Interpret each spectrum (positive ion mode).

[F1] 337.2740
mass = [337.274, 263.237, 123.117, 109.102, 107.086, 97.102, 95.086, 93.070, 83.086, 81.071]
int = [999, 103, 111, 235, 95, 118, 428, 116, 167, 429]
ann = ["C21H37O3+ (precursor)", "C18H31O+ loss of C3H6O2", "C9H15+", "C8H13+", "C8H11+", "C7H13+", "C7H11+", "C7H9+", "C6H11+", "C6H9+"]
Result: The ion is C21H37O3+. RT 10.0 min.

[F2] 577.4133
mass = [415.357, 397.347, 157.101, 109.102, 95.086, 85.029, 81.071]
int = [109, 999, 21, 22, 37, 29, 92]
ann = ["C28H47O2+", "C28H45O+", "", "", "", "", "C6H9+"]
Result: C34H57O7+; most likely C34H56O7 as [M+H]+. No structure assigned. Likely class: Steroids and steroid derivatives. RT 10.1 min.
Chance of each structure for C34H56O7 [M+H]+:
CC(C)C(C)CCC(C)C1CCC2C3C(=O)C=C4CC(OC5OC(CO)C(O)C(O)C5O)CCC4(C)C3CCC12C (in silico), p=11%
CC(C)C(C)CCC(C)C1CCC2C3CC=C4CC(OC5OC(CO)C(O)C(O)C5O)CCC4(C)C3C(=O)CC12C, p=4%
other, p=85%

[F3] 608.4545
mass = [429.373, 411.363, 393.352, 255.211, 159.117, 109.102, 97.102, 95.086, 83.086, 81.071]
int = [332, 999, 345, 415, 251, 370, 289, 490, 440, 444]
ann = ["C29H49O2+", "C29H47O+", "", "C19H27+", "C12H15+", "C8H13+", "C7H13+", "C7H11+", "C6H11+", "C6H9+"]
Result: C35H62NO7+; most likely C35H58O7 as [M+NH4]+. No structure assigned. Likely class: Steroids and steroid derivatives. RT 10.2 min.

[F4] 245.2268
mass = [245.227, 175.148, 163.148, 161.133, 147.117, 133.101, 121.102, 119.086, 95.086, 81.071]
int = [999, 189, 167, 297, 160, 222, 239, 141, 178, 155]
ann = ["C18H29+ (precursor)", "C13H19+ loss of C5H10", "C12H19+ loss of C6H10", "C12H17+ loss of C6H12", "C11H15+ loss of C7H14", "C10H13+", "C9H13+", "C9H11+", "C7H11+", "C6H9+"]
Result: Precursor ion composition C18H29+; no structure assigned. RT 10.0 min.

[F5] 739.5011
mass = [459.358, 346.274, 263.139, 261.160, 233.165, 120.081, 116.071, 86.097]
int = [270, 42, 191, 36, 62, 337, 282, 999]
ann = ["C28H47N2O3+", "C22H36NO2+", "C14H19N2O3+", "", "C14H21N2O+", "C8H10N+", "C5H10NO2+", "C5H12N+"]
Result: C42H67N4O7+; most likely C42H66N4O7 as [M+H]+. No structure assigned. RT 10.1 min.
Chance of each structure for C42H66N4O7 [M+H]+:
CCCCCC=CCC=CCCCCCCCC(=O)NC(C(=O)NC(C(=O)NC(Cc1ccccc1)C(=O)N1CCCC1C(=O)O)C(C)CC)C(C)O (in silico), p=18%
other, p=82%

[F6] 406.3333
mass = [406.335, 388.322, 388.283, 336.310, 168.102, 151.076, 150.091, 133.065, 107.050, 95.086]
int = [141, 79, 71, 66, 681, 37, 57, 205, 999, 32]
ann = ["C25H44NO3+ (precursor)", "C25H42NO2+ loss of H2O", "", "", "C9H14NO2+", "", "C9H12NO+", "C9H9O+", "C7H7O+", ""]
Result: C25H44NO3+; most likely C25H43NO3 as [M+H]+. No structure assigned. RT 10.0 min.
Chance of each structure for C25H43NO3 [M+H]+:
CCCCCCCCCCCCCCCC(=O)NC(CO)Cc1ccc(O)cc1 (in silico), p=17%
other, p=83%

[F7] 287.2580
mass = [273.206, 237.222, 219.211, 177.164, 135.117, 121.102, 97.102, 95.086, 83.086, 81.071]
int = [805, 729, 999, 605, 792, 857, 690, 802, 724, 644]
ann = ["", "C16H29O+ loss of CH6O2", "C16H27+ loss of CH8O3", "", "C10H15+", "C9H13+", "C7H13+", "C7H11+", "C6H11+", "C6H9+"]
Result: C17H35O3+; most likely C17H34O3 as [M+H]+. No structure assigned. RT 10.0 min.
Chance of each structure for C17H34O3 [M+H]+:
methyl 10-hydroxyhexadecanoate, CCCCCCC(O)CCCCCCCCC(=O)OC, p=5%
methyl 9-hydroxyhexadecanoate, CCCCCCCC(O)CCCCCCCC(=O)OC, p=5%
Methyl 16-hydroxyhexadecanoate, COC(=O)CCCCCCCCCCCCCCCO, p=4%
methyl 8-hydroxyhexadecanoate, CCCCCCCCC(O)CCCCCCC(=O)OC, p=3%
methyl 7-hydroxyhexadecanoate, CCCCCCCCCC(O)CCCCCC(=O)OC, p=3%
other, p=80%

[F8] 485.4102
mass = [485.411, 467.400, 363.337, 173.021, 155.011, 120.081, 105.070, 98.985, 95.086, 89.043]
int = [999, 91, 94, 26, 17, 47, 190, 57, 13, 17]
ann = ["C31H53N2O2+ (precursor)", "C31H51N2O+ loss of H2O", "C23H43N2O+", "", "", "C8H10N+", "C8H9+", "", "C7H11+", ""]
Result: Ion formula probably C31H53N2O2+. RT 10.0 min.

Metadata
Sample origin: Mus musculus
Mass spectrometer: Q Exactive
Study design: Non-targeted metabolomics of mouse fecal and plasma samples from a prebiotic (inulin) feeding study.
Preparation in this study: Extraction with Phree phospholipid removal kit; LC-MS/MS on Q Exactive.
Treatment: inulin prebiotic
Extract: Phree phospholipid removal kit
Material: feces
Project: Plasma and Fecal Samples
Tags: metabolomics, plasma
Accession: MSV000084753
